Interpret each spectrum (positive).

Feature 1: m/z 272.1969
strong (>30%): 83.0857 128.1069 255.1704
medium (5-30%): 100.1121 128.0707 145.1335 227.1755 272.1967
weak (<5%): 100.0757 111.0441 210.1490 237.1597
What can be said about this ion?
Ion formula C13H26N3O3+; adduct and structure open. Class: Carboxylic acids and derivatives. Estimated probability 0.96. Observed at 185 s.
Fragment ions: 272.1967 C13H26N3O3+ precursor | 255.1704 C13H23N2O3+ | 227.1755 C12H23N2O2+ | 145.1335 C7H17N2O+ | 128.1069 C7H14NO+ | 128.0707 C6H10NO2+ | 100.1121 C6H14N+ | 100.0757 C5H10NO+ | 83.0857 C6H11+

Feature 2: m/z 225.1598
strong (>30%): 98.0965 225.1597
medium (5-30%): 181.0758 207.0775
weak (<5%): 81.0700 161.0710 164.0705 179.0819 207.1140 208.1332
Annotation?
Ion formula C12H21N2O2+; adduct and structure open. Estimated probability 0.99. Observed at 186 s.
Fragment ions: 225.1597 C12H21N2O2+ precursor | 98.0965 C6H12N+

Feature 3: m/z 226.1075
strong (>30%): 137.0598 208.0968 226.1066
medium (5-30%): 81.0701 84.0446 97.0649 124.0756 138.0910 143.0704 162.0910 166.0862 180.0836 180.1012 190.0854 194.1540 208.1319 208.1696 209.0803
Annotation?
Likely formula C11H15NO4 ([M+H]+, ion C11H16NO4+). Estimated probability 0.86. Observed at 190 s.
Fragment ions: 226.1066 C11H16NO4+ precursor | 209.0803 C11H13O4+ | 208.0968 C11H14NO3+ | 190.0854 C11H12NO2+ | 180.1012 C10H14NO2+ | 166.0862 C9H12NO2+ | 162.0910 C10H12NO+ | 143.0704 C7H11O3+ | 138.0910 C8H12NO+ | 137.0598 C8H9O2+ | 124.0756 C7H10NO+ | 97.0649 C6H9O+ | 84.0446 C4H6NO+ | 81.0701 C6H9+

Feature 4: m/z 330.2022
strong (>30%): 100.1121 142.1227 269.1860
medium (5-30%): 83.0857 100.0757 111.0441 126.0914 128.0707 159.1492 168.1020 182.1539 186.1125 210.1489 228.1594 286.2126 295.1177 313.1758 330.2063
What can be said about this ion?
Ion formula C15H28N3O5+; adduct and structure open. Estimated probability 1.00. Observed at 192 s.
Fragment ions: 330.2063 C15H28N3O5+ precursor | 313.1758 C15H25N2O5+ | 286.2126 C14H28N3O3+ | 269.1860 C14H25N2O3+ | 228.1594 C12H22NO3+ | 210.1489 C12H20NO2+ | 186.1125 C9H16NO3+ | 182.1539 C11H20NO+ | 168.1020 C9H14NO2+ | 159.1492 C8H19N2O+ | 142.1227 C8H16NO+ | 128.0707 C6H10NO2+ | 126.0914 C7H12NO+ | 111.0441 C6H7O2+ | 100.1121 C6H14N+ | 100.0757 C5H10NO+ | 83.0857 C6H11+

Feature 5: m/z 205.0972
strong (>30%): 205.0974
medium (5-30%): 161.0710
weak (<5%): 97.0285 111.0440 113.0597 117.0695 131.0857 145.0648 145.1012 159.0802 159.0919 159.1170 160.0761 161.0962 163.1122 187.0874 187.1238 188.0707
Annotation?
Ion formula C11H13N2O2+; adduct and structure open. Estimated probability 1.00. Observed at 192 s.
Fragment ions: 205.0974 C11H13N2O2+ precursor | 188.0707 C11H10NO2+ | 187.0874 C11H11N2O+ | 161.0710 C9H9N2O+ | 160.0761 C10H10NO+ | 159.0919 C10H11N2+ | 145.0648 C10H9O+ | 131.0857 C10H11+ | 117.0695 C9H9+ | 113.0597 C6H9O2+ | 111.0440 C6H7O2+ | 97.0285 C5H5O2+

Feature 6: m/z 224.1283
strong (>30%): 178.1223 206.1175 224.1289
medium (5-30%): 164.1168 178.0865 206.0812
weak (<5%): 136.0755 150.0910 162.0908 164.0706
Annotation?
Ion formula C12H18NO3+; adduct and structure open. Class: Carboxylic acids and derivatives. Estimated probability 1.00. Observed at 194 s.
Fragment ions: 224.1289 C12H18NO3+ precursor | 206.1175 C12H16NO2+ | 178.1223 C11H16NO+ | 178.0865 C10H12NO2+ | 136.0755 C8H10NO+

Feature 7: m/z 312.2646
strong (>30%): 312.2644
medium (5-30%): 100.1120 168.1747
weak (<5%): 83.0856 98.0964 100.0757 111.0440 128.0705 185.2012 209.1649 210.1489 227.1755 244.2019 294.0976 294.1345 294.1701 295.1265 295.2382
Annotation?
Ion formula C17H34N3O2+; adduct and structure open. Estimated probability 0.97. Observed at 196 s.
Fragment ions: 312.2644 C17H34N3O2+ precursor | 295.2382 C17H31N2O2+ | 244.2019 C12H26N3O2+ | 227.1755 C12H23N2O2+ | 210.1489 C12H20NO2+ | 209.1649 C12H21N2O+ | 185.2012 C11H25N2+ | 168.1747 C11H22N+ | 128.0705 C6H10NO2+ | 111.0440 C6H7O2+ | 100.1120 C6H14N+ | 100.0757 C5H10NO+ | 98.0964 C6H12N+ | 83.0856 C6H11+

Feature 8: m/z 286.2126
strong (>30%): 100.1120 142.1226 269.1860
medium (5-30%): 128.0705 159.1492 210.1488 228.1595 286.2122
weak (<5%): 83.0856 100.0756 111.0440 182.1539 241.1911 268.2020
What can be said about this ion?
Likely formula C14H27N3O3 ([M+H]+, ion C14H28N3O3+). Estimated probability 0.85. Observed at 197 s.
Candidates for C14H27N3O3 [M+H]+, with the chance of each: CC(=O)NCCCCCCNC(=O)CCCCC(N)=O (in silico), p=0.19 | none of these, p=0.81
Fragment ions: 286.2122 C14H28N3O3+ precursor | 269.1860 C14H25N2O3+ | 228.1595 C12H22NO3+ | 210.1488 C12H20NO2+ | 159.1492 C8H19N2O+ | 142.1226 C8H16NO+ | 128.0705 C6H10NO2+ | 100.1120 C6H14N+ | 83.0856 C6H11+

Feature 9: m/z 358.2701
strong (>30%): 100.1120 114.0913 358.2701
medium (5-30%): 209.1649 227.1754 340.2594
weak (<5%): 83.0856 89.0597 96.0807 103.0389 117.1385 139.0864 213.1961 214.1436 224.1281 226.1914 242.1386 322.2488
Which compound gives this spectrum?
Likely formula C18H35N3O4 ([M+H]+, ion C18H36N3O4+). Class: Fatty Acyls. Estimated probability 0.97. Observed at 199 s.
Candidates for C18H35N3O4 [M+H]+, with the chance of each: 6-[6-(6-aminohexanoylamino)hexanoylamino]hexanoic acid, NCCCCCC(=O)NCCCCCC(=O)NCCCCCC(=O)O, p=0.06 | NCCCCCCNC(=O)CCCCC(=O)NCCCCCC(=O)O (in silico), p=0.05 | none of these, p=0.89
Fragment ions: 358.2701 C18H36N3O4+ precursor | 340.2594 C18H34N3O3+ | 322.2488 C18H32N3O2+ | 242.1386 C12H20NO4+ | 227.1754 C12H23N2O2+ | 213.1961 C12H25N2O+ | 209.1649 C12H21N2O+ | 117.1385 C6H17N2+ | 114.0913 C6H12NO+ | 103.0389 C4H7O3+ | 100.1120 C6H14N+

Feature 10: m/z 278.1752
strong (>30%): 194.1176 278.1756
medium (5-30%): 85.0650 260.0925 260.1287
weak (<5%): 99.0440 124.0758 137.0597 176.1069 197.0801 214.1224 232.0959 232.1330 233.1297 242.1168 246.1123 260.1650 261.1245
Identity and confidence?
Ion formula C16H24NO3+; adduct and structure open. Estimated probability 0.91. Observed at 201 s.
Fragment ions: 278.1756 C16H24NO3+ precursor | 260.1650 C16H22NO2+ | 232.1330 C14H18NO2+ | 214.1224 C14H16NO+ | 194.1176 C11H16NO2+ | 176.1069 C11H14NO+ | 124.0758 C7H10NO+ | 85.0650 C5H9O+

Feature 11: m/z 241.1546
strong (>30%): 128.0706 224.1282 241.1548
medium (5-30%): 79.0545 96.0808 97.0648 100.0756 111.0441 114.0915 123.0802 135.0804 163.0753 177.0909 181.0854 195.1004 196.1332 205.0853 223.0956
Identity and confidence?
Ion formula C12H21N2O3+; adduct and structure open. Estimated probability 0.99. Observed at 203 s.
Fragment ions: 241.1548 C12H21N2O3+ precursor | 224.1282 C12H18NO3+ | 196.1332 C11H18NO2+ | 181.0854 C10H13O3+ | 177.0909 C11H13O2+ | 163.0753 C10H11O2+ | 135.0804 C9H11O+ | 128.0706 C6H10NO2+ | 114.0915 C6H12NO+ | 111.0441 C6H7O2+ | 100.0756 C5H10NO+ | 97.0648 C6H9O+ | 96.0808 C6H10N+ | 79.0545 C6H7+

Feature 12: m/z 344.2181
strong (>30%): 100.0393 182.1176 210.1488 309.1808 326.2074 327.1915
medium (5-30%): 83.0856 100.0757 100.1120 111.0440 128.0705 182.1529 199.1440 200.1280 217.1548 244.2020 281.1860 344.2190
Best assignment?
Likely formula C16H29N3O5 ([M+H]+, ion C16H30N3O5+). Estimated probability 0.95. Observed at 204 s.
Fragment ions: 344.2190 C16H30N3O5+ precursor | 327.1915 C16H27N2O5+ | 326.2074 C16H28N3O4+ | 309.1808 C16H25N2O4+ | 281.1860 C15H25N2O3+ | 244.2020 C12H26N3O2+ | 217.1548 C10H21N2O3+ | 210.1488 C12H20NO2+ | 200.1280 C10H18NO3+ | 199.1440 C10H19N2O2+ | 182.1176 C10H16NO2+ | 128.0705 C6H10NO2+ | 111.0440 C6H7O2+ | 100.1120 C6H14N+ | 100.0757 C5H10NO+ | 100.0393 C4H6NO2+ | 83.0856 C6H11+

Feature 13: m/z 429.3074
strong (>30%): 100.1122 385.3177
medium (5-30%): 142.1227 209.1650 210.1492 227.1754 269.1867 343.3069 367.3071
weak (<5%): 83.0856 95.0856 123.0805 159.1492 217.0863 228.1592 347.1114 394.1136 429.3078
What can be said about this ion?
Likely formula C21H40N4O5 ([M+H]+, ion C21H41N4O5+). Class: Fatty Acyls. Estimated probability 0.93. Observed at 207 s.
Fragment ions: 429.3078 C21H41N4O5+ precursor | 385.3177 C20H41N4O3+ | 367.3071 C20H39N4O2+ | 343.3069 C18H39N4O2+ | 269.1867 C14H25N2O3+ | 227.1754 C12H23N2O2+ | 210.1492 C12H20NO2+ | 209.1650 C12H21N2O+ | 159.1492 C8H19N2O+ | 142.1227 C8H16NO+ | 100.1122 C6H14N+

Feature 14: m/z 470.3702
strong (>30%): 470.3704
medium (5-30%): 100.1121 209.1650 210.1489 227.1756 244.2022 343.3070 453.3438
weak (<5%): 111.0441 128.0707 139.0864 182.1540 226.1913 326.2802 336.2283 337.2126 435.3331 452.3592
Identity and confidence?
Likely formula C24H47N5O4 ([M+H]+, ion C24H48N5O4+). Estimated probability 0.99. Observed at 214 s.
Fragment ions: 470.3704 C24H48N5O4+ precursor | 453.3438 C24H45N4O4+ | 452.3592 C24H46N5O3+ | 435.3331 C24H43N4O3+ | 343.3070 C18H39N4O2+ | 326.2802 C18H36N3O2+ | 244.2022 C12H26N3O2+ | 227.1756 C12H23N2O2+ | 226.1913 C12H24N3O+ | 210.1489 C12H20NO2+ | 209.1650 C12H21N2O+ | 182.1540 C11H20NO+ | 139.0864 C7H11N2O+ | 128.0707 C6H10NO2+ | 111.0441 C6H7O2+ | 100.1121 C6H14N+

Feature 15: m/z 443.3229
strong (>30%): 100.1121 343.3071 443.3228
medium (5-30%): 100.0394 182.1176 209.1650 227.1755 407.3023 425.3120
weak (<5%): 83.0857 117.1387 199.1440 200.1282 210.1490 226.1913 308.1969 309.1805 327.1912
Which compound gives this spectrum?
Likely formula C22H42N4O5 ([M+H]+, ion C22H43N4O5+). Class: Fatty Acyls. Estimated probability 0.96. Observed at 214 s.
Candidates for C22H42N4O5 [M+H]+, with the chance of each: NCCCCCCNC(=O)CCCCC(=O)NCCCCCCNC(=O)CCC(=O)O (in silico), p=0.15 | none of these, p=0.85
Fragment ions: 443.3228 C22H43N4O5+ precursor | 425.3120 C22H41N4O4+ | 407.3023 C22H39N4O3+ | 343.3071 C18H39N4O2+ | 327.1912 C16H27N2O5+ | 227.1755 C12H23N2O2+ | 226.1913 C12H24N3O+ | 210.1490 C12H20NO2+ | 209.1650 C12H21N2O+ | 200.1282 C10H18NO3+ | 199.1440 C10H19N2O2+ | 182.1176 C10H16NO2+ | 117.1387 C6H17N2+ | 100.1121 C6H14N+ | 100.0394 C4H6NO2+ | 83.0857 C6H11+

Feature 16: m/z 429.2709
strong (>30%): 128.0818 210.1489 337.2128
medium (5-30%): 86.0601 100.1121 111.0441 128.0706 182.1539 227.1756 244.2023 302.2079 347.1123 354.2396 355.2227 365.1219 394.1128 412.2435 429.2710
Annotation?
Tentative composition C20H37N4O6+. Estimated probability 0.72. Observed at 215 s.
Fragment ions: 429.2710 C20H37N4O6+ precursor | 412.2435 C20H34N3O6+ | 355.2227 C18H31N2O5+ | 354.2396 C18H32N3O4+ | 337.2128 C18H29N2O4+ | 302.2079 C14H28N3O4+ | 244.2023 C12H26N3O2+ | 227.1756 C12H23N2O2+ | 210.1489 C12H20NO2+ | 182.1539 C11H20NO+ | 128.0818 C5H10N3O+ | 128.0706 C6H10NO2+ | 111.0441 C6H7O2+ | 100.1121 C6H14N+ | 86.0601 C4H8NO+

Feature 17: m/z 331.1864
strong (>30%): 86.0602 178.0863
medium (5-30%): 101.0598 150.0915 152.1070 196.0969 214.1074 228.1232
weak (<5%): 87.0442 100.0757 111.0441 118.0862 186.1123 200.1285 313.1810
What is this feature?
Likely formula C15H26N2O6 ([M+H]+, ion C15H27N2O6+). Class: Carboxylic acids and derivatives. Estimated probability 0.99. Observed at 215 s.
Candidates for C15H26N2O6 [M+H]+, with the chance of each: O=C(O)CCCNC(=O)CCCCCC(=O)NCCCC(=O)O, p=0.10 | none of these, p=0.90
Fragment ions: 228.1232 C11H18NO4+ | 214.1074 C10H16NO4+ | 196.0969 C10H14NO3+ | 178.0863 C10H12NO2+ | 152.1070 C9H14NO+ | 150.0915 C9H12NO+ | 101.0598 C5H9O2+ | 100.0757 C5H10NO+ | 86.0602 C4H8NO+

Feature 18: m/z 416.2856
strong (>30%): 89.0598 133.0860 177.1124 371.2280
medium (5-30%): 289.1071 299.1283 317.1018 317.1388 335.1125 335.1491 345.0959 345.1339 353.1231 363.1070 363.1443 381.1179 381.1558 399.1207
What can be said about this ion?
Likely formula C18H38O9 ([M+NH4]+, ion C18H42NO9+). Class: Organooxygen compounds. Estimated probability 0.95. Observed at 216 s.
Fragment ions: 371.2280 C16H35O9+ | 177.1124 C8H17O4+ | 133.0860 C6H13O3+ | 89.0598 C4H9O2+

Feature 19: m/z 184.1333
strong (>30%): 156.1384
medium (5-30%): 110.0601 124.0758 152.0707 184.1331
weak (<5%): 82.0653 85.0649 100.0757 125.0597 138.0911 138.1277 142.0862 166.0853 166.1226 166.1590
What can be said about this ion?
Ion formula C10H18NO2+; adduct and structure open. Estimated probability 1.00. Observed at 218 s.
Fragment ions: 184.1331 C10H18NO2+ precursor | 166.1226 C10H16NO+ | 156.1384 C9H18NO+ | 142.0862 C7H12NO2+ | 138.1277 C9H16N+ | 138.0911 C8H12NO+ | 124.0758 C7H10NO+ | 110.0601 C6H8NO+

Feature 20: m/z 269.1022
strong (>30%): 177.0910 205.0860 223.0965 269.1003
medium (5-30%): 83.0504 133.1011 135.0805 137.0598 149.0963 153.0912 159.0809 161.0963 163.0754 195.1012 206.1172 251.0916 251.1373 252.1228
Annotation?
Likely formula C13H16O6 ([M+H]+, ion C13H17O6+). Estimated probability 0.88. Observed at 219 s.
Fragment ions: 269.1003 C13H17O6+ precursor | 251.0916 C13H15O5+ | 223.0965 C12H15O4+ | 205.0860 C12H13O3+ | 195.1012 C11H15O3+ | 177.0910 C11H13O2+ | 163.0754 C10H11O2+ | 161.0963 C11H13O+ | 159.0809 C11H11O+ | 153.0912 C9H13O2+ | 149.0963 C10H13O+ | 137.0598 C8H9O2+ | 135.0805 C9H11O+ | 133.1011 C10H13+

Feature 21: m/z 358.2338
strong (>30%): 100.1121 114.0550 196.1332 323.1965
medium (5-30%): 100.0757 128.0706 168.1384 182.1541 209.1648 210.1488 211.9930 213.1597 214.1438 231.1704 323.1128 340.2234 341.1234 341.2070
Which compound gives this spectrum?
Likely formula C17H31N3O5 ([M+H]+, ion C17H32N3O5+). Estimated probability 0.93. Observed at 219 s.
Fragment ions: 341.2070 C17H29N2O5+ | 340.2234 C17H30N3O4+ | 323.1965 C17H27N2O4+ | 231.1704 C11H23N2O3+ | 214.1438 C11H20NO3+ | 213.1597 C11H21N2O2+ | 210.1488 C12H20NO2+ | 209.1648 C12H21N2O+ | 196.1332 C11H18NO2+ | 182.1541 C11H20NO+ | 168.1384 C10H18NO+ | 128.0706 C6H10NO2+ | 114.0550 C5H8NO2+ | 100.1121 C6H14N+ | 100.0757 C5H10NO+

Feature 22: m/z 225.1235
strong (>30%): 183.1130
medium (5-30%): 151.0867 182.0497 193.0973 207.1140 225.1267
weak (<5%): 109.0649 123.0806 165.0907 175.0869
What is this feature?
Likely formula C11H16N2O3 ([M+H]+, ion C11H17N2O3+). Estimated probability 0.88. Observed at 221 s.
Fragment ions: 193.0973 C10H13N2O2+ | 183.1130 C9H15N2O2+ | 175.0869 C10H11N2O+ | 151.0867 C8H11N2O+

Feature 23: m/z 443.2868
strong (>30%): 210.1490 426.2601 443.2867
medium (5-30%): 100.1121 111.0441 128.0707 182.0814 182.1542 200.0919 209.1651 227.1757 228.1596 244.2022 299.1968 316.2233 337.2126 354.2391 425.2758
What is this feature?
Likely formula C21H38N4O6 ([M+H]+, ion C21H39N4O6+). Class: Carboxylic acids and derivatives. Estimated probability 0.88. Observed at 223 s.
Fragment ions: 443.2867 C21H39N4O6+ precursor | 426.2601 C21H36N3O6+ | 425.2758 C21H37N4O5+ | 354.2391 C18H32N3O4+ | 337.2126 C18H29N2O4+ | 316.2233 C15H30N3O4+ | 299.1968 C15H27N2O4+ | 244.2022 C12H26N3O2+ | 228.1596 C12H22NO3+ | 227.1757 C12H23N2O2+ | 210.1490 C12H20NO2+ | 209.1651 C12H21N2O+ | 200.0919 C9H14NO4+ | 182.1542 C11H20NO+ | 182.0814 C9H12NO3+ | 128.0707 C6H10NO2+ | 111.0441 C6H7O2+ | 100.1121 C6H14N+

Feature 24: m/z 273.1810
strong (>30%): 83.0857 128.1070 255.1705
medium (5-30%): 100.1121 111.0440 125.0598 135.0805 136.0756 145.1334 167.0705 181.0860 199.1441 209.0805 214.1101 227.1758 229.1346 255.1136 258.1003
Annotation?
Likely formula C13H24N2O4 ([M+H]+, ion C13H25N2O4+). Estimated probability 0.83. Observed at 227 s.
Fragment ions: 255.1705 C13H23N2O3+ | 227.1758 C12H23N2O2+ | 199.1441 C10H19N2O2+ | 181.0860 C10H13O3+ | 145.1334 C7H17N2O+ | 136.0756 C8H10NO+ | 135.0805 C9H11O+ | 128.1070 C7H14NO+ | 125.0598 C7H9O2+ | 111.0440 C6H7O2+ | 100.1121 C6H14N+ | 83.0857 C6H11+

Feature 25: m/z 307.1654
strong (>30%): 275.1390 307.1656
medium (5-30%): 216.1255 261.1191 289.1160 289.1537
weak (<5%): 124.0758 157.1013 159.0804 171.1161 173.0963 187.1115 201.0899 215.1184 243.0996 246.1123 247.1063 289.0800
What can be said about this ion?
Ion formula C16H23N2O4+; adduct and structure open. Estimated probability 0.91. Observed at 229 s.
Fragment ions: 307.1656 C16H23N2O4+ precursor | 275.1390 C15H19N2O3+ | 216.1255 C13H16N2O+• | 215.1184 C13H15N2O+ | 173.0963 C12H13O+

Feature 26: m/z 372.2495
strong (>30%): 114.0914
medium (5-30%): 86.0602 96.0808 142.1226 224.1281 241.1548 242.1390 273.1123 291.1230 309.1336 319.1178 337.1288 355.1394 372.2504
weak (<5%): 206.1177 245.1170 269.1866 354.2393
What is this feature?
Likely formula C18H33N3O5 ([M+H]+, ion C18H34N3O5+). Estimated probability 0.94. Observed at 232 s.
Fragment ions: 372.2504 C18H34N3O5+ precursor | 269.1866 C14H25N2O3+ | 242.1390 C12H20NO4+ | 241.1548 C12H21N2O3+ | 224.1281 C12H18NO3+ | 142.1226 C8H16NO+ | 114.0914 C6H12NO+ | 96.0808 C6H10N+ | 86.0602 C4H8NO+

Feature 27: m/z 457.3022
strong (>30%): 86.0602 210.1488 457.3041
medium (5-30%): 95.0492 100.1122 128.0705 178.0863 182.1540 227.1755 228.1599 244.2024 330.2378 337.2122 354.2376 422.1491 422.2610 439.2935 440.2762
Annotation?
Likely formula C22H40N4O6 ([M+H]+, ion C22H41N4O6+). Class: Carboxylic acids and derivatives. Estimated probability 0.93. Observed at 235 s.
Candidates for C22H40N4O6 [M+H]+, with the chance of each: NC(=O)CCCCC(=O)NCCCCCCNC(=O)CCCCC(=O)NCCCC(=O)O (in silico), p=0.16 | none of these, p=0.84
Fragment ions: 457.3041 C22H41N4O6+ precursor | 440.2762 C22H38N3O6+ | 337.2122 C18H29N2O4+ | 244.2024 C12H26N3O2+ | 228.1599 C12H22NO3+ | 227.1755 C12H23N2O2+ | 210.1488 C12H20NO2+ | 182.1540 C11H20NO+ | 178.0863 C10H12NO2+ | 128.0705 C6H10NO2+ | 100.1122 C6H14N+ | 95.0492 C6H7O+ | 86.0602 C4H8NO+

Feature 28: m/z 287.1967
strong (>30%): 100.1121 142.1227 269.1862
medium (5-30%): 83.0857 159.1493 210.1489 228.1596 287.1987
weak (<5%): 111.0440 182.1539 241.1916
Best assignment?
Likely formula C14H26N2O4 ([M+H]+, ion C14H27N2O4+). Class: Fatty Acyls. Estimated probability 0.96. Observed at 236 s.
Candidates for C14H26N2O4 [M+H]+, with the chance of each: CC(=O)NCCCCCCNC(=O)CCCCC(=O)O (in silico), p=0.17 | none of these, p=0.83
Fragment ions: 287.1987 C14H27N2O4+ precursor | 269.1862 C14H25N2O3+ | 228.1596 C12H22NO3+ | 210.1489 C12H20NO2+ | 182.1539 C11H20NO+ | 159.1493 C8H19N2O+ | 142.1227 C8H16NO+ | 100.1121 C6H14N+ | 83.0857 C6H11+

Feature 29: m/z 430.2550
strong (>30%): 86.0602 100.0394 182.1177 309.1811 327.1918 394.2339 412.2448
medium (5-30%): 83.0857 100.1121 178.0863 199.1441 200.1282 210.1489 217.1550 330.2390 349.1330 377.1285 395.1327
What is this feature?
Likely formula C20H35N3O7 ([M+H]+, ion C20H36N3O7+). Class: Carboxylic acids and derivatives. Estimated probability 0.99. Observed at 236 s.
Candidates for C20H35N3O7 [M+H]+, with the chance of each: O=C(O)CCCNC(=O)CCCCC(=O)NCCCCCCNC(=O)CCC(=O)O (in silico), p=0.17 | none of these, p=0.83
Fragment ions: 412.2448 C20H34N3O6+ | 394.2339 C20H32N3O5+ | 330.2390 C16H32N3O4+ | 327.1918 C16H27N2O5+ | 309.1811 C16H25N2O4+ | 217.1550 C10H21N2O3+ | 210.1489 C12H20NO2+ | 200.1282 C10H18NO3+ | 199.1441 C10H19N2O2+ | 182.1177 C10H16NO2+ | 178.0863 C10H12NO2+ | 100.1121 C6H14N+ | 100.0394 C4H6NO2+ | 86.0602 C4H8NO+ | 83.0857 C6H11+

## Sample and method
Source given for the study: environmental samples
Acquired on: Q Exactive
Run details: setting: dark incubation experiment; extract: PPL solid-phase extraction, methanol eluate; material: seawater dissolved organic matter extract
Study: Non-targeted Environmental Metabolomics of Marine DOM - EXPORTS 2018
